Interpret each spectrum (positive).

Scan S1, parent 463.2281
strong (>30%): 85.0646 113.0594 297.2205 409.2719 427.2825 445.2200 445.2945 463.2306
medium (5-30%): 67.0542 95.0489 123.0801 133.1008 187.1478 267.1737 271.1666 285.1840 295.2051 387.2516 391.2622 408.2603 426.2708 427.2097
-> Likely formula C23H36O8 ([M+Na]+, ion C23H36NaO8+). Confidence 0.99. Retention time: 4.5 min.
Peaks:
  67.0542 C5H7+
  85.0646 C5H9O+
  95.0489 C6H7O+
  113.0594 C6H9O2+
  123.0801 C8H11O+
  133.1008 C10H13+
  187.1478 C14H19+
  271.1666 C16H24NaO2+
  285.1840 C19H25O2+
  295.2051 C21H27O+
  297.2205 C21H29O+
  445.2200 C23H34NaO7+
  463.2306 precursor

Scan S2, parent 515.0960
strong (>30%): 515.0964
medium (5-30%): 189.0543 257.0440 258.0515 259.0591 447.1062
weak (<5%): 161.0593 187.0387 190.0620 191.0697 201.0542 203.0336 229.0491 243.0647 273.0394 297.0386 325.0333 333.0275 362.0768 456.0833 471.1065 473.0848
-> Composition C28H19O10+; not identified further. Confidence 0.99. Retention time: 4.5 min.
Peaks:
  161.0593 C10H9O2+
  187.0387 C11H7O3+
  189.0543 C11H9O3+
  190.0620 C11H10O3+•
  201.0542 C12H9O3+
  203.0336 C11H7O4+
  229.0491 C13H9O4+
  243.0647 C14H11O4+
  257.0440 C14H9O5+
  258.0515 C14H10O5+•
  259.0591 C14H11O5+
  273.0394 C14H9O6+
  297.0386 C16H9O6+
  325.0333 C17H9O7+
  362.0768 C21H14O6+•
  456.0833 C26H16O8+•
  471.1065 C27H19O8+
  473.0848 C26H17O9+
  515.0964 precursor

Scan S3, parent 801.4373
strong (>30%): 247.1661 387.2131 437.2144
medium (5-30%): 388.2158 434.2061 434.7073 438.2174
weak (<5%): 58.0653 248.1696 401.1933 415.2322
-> No annotation. Retention time: 4.6 min.

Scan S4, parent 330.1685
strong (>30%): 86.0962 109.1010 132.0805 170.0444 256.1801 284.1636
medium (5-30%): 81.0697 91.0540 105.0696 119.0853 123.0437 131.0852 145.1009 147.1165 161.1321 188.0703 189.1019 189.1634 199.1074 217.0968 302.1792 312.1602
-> Likely formula C19H23NO4 ([M+H]+, ion C19H24NO4+). Confidence 0.91. Retention time: 4.6 min.
Peaks:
  81.0697 C6H9+
  86.0962 C5H12N+
  91.0540 C7H7+
  105.0696 C8H9+
  109.1010 C8H13+
  119.0853 C9H11+
  123.0437 C7H7O2+
  131.0852 C10H11+
  132.0805 C9H10N+
  145.1009 C11H13+
  147.1165 C11H15+
  161.1321 C12H17+
  170.0444 C7H8NO4+
  188.0703 C11H10NO2+
  189.1634 C14H21+
  284.1636 C18H22NO2+

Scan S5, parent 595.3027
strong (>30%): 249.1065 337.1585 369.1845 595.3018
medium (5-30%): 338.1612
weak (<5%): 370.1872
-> No annotation. Retention time: 4.2 min.

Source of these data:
Species: Alternaria
Mass spectrometer: Q Exactive
Preparation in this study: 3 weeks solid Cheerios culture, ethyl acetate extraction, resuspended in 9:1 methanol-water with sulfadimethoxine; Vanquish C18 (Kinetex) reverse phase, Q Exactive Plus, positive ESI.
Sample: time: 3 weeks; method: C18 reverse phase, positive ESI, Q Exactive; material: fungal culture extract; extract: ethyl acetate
Title: Chemical and Genetic Fungal Diversity
Accession: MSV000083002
